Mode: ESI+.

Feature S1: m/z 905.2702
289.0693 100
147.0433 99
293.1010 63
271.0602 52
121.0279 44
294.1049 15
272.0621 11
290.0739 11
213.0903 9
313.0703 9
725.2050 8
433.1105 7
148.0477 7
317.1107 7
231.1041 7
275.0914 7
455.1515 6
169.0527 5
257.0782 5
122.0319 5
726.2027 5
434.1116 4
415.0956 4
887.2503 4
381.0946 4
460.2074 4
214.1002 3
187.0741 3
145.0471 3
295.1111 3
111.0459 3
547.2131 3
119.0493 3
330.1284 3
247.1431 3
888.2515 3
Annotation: Ion C42H49O22+, likely [M+H]+ of C42H48O22; structure open. (p = 0.93). It comes off at 4.3 min.
Candidates for C42H48O22 [M+H]+, with the chance of each: CC1OC(OCC2OC(OC3=C(c4ccc(O)c(O)c4)OC4=CC(O)C=C(OC5OC(CO)C(O)C(O)C5O)C4=C3)C(O)C(O)C2O)C(O)C(O)C1OC(=O)C=Cc1ccc(O)cc1 (in silico): 13% | something else: 87%
Assigned peaks: 121.0279 = C7H5O2+ | 147.0433 = C9H7O2+ | 213.0903 = C14H13O2+ | 271.0602 = C15H11O5+ | 275.0914 = C15H15O5+ | 289.0693 = C15H13O6+ | 293.1010 = C15H17O6+ | 313.0703 = C17H13O6+ | 433.1105 = C21H21O10+ | 455.1515 = C21H27O11+ | 725.2050 = C36H37O16+

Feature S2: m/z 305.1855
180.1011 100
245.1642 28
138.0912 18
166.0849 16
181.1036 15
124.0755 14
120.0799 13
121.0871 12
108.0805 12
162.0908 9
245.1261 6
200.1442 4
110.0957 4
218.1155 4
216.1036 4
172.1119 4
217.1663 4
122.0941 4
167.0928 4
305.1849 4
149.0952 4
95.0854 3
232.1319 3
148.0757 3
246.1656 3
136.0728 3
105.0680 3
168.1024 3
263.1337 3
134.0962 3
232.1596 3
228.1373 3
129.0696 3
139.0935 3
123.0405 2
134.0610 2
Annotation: The ion is C17H25N2O3+. (p = 0.98). It comes off at 4.6 min.
Assigned peaks: 108.0805 = C7H10N+ | 110.0957 = C7H12N+ | 120.0799 = C8H10N+ | 124.0755 = C7H10NO+ | 138.0912 = C8H12NO+ | 162.0908 = C10H12NO+ | 166.0849 = C9H12NO2+ | 180.1011 = C10H14NO2+ | 245.1642 = C15H21N2O+ (loss of C2H4O2) | 305.1849 = C17H25N2O3+ (precursor)

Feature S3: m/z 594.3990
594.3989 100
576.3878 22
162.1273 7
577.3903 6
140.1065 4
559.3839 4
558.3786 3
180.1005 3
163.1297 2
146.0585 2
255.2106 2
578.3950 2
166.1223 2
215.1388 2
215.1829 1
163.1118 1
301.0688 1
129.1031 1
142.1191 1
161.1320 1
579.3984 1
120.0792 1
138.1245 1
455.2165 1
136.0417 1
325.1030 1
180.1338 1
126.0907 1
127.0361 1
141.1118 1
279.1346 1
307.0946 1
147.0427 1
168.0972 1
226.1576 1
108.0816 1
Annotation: Ion C33H56NO8+, likely [M+H]+ of C33H55NO8; structure open. Likely class: Steroids and steroid derivatives. (p = 0.88). It comes off at 4.6 min.
Assigned peaks: 126.0907 = C7H12NO+ | 140.1065 = C8H14NO+ | 161.1320 = C12H17+ | 162.1273 = C11H16N+ | 163.1118 = C11H15O+ | 166.1223 = C10H16NO+ | 180.1005 = C10H14NO2+ | 255.2106 = C19H27+ | 301.0688 = C16H13O6+ | 558.3786 = C33H52NO6+ (loss of 2 H2O) | 559.3839 = C33H53NO6+• | 576.3878 = C33H54NO7+ (loss of H2O) | 594.3989 = C33H56NO8+ (precursor)

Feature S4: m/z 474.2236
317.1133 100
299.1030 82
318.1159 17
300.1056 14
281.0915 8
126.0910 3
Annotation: The ion is C24H32N3O7+. (p = 0.96). It comes off at 4.2 min.
Assigned peaks: 281.0915 = C16H13N2O3+ | 299.1030 = C16H15N2O4+ | 317.1133 = C16H17N2O5+

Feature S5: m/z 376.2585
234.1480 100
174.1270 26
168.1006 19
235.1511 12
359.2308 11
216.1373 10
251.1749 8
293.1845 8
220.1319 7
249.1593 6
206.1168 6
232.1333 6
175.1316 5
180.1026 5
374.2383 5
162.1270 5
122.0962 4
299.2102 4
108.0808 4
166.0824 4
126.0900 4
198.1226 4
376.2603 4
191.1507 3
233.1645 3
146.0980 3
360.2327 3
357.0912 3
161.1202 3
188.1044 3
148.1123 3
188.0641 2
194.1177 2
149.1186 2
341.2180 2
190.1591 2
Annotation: Ion C21H34N3O3+, likely [M+H]+ of C21H33N3O3; structure open. (p = 0.89). It comes off at 4.7 min.
Assigned peaks: 108.0808 = C7H10N+ | 122.0962 = C8H12N+ | 126.0900 = C7H12NO+ | 162.1270 = C11H16N+ | 168.1006 = C9H14NO2+ | 174.1270 = C12H16N+ | 206.1168 = C12H16NO2+ | 216.1373 = C14H18NO+ | 220.1319 = C13H18NO2+ | 232.1333 = C14H18NO2+ | 234.1480 = C14H20NO2+ | 249.1593 = C14H21N2O2+ | 251.1749 = C14H23N2O2+ | 293.1845 = C16H25N2O3+ (loss of C5H9N) | 299.2102 = C19H27N2O+ (loss of C2H7NO2) | 359.2308 = C21H31N2O3+ (loss of NH3) | 376.2603 = C21H34N3O3+ (precursor)

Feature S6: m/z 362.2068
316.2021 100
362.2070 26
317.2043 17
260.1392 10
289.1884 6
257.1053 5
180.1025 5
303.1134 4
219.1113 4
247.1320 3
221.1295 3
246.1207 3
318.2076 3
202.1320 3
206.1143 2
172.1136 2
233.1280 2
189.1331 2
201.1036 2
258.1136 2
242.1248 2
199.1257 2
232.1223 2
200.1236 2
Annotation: The ion is C19H28N3O4+. Another ion of the same compound would help confirm this. (p = 0.94). It comes off at 5.0 min.
Assigned peaks: 260.1392 = C14H18N3O2+ | 316.2021 = C18H26N3O2+ (loss of CH2O2) | 362.2070 = C19H28N3O4+ (precursor)

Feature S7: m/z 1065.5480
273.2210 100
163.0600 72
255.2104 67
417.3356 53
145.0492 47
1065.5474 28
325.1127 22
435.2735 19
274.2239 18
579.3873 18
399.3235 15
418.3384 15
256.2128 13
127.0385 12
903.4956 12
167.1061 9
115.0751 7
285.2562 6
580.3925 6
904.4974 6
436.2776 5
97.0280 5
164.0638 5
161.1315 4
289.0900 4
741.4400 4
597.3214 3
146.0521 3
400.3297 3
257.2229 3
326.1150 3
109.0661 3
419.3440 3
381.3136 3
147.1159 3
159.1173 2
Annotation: The ion is C51H85O23+. Likely class: Steroids and steroid derivatives. (p = 1.00). It comes off at 5.3 min.
Assigned peaks: 97.0280 = C5H5O2+ | 115.0751 = C6H11O2+ | 127.0385 = C6H7O3+ | 145.0492 = C6H9O4+ | 161.1315 = C12H17+ | 163.0600 = C6H11O5+ | 167.1061 = C10H15O2+ | 255.2104 = C19H27+ | 273.2210 = C19H29O+ | 285.2562 = C21H33+ | 325.1127 = C12H21O10+ | 399.3235 = C27H43O2+ | 417.3356 = C27H45O3+ | 435.2735 = C25H39O6+ | 1065.5474 = C51H85O23+ (precursor)

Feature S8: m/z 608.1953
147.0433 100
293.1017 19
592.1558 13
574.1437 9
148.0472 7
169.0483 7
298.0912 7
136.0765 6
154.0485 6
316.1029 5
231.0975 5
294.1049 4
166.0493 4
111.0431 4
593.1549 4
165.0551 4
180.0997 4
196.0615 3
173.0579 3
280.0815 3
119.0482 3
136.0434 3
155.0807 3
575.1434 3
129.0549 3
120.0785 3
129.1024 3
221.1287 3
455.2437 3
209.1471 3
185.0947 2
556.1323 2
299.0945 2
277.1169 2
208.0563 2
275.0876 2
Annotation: The ion is C28H34NO14+. (p = 0.90). It comes off at 4.4 min.
Assigned peaks: 147.0433 = C9H7O2+ | 154.0485 = C7H8NO3+ | 169.0483 = C8H9O4+ | 293.1017 = C15H17O6+ | 298.0912 = C13H16NO7+ | 316.1029 = C13H18NO8+

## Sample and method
Listed for the study as a whole: Homo sapiens, Rattus norvegicus
Mass spectrometer: maXis
Preparation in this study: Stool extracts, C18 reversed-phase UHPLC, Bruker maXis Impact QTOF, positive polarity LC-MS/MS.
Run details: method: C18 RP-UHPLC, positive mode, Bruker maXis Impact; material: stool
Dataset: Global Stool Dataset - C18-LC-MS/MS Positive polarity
Tags: Stool
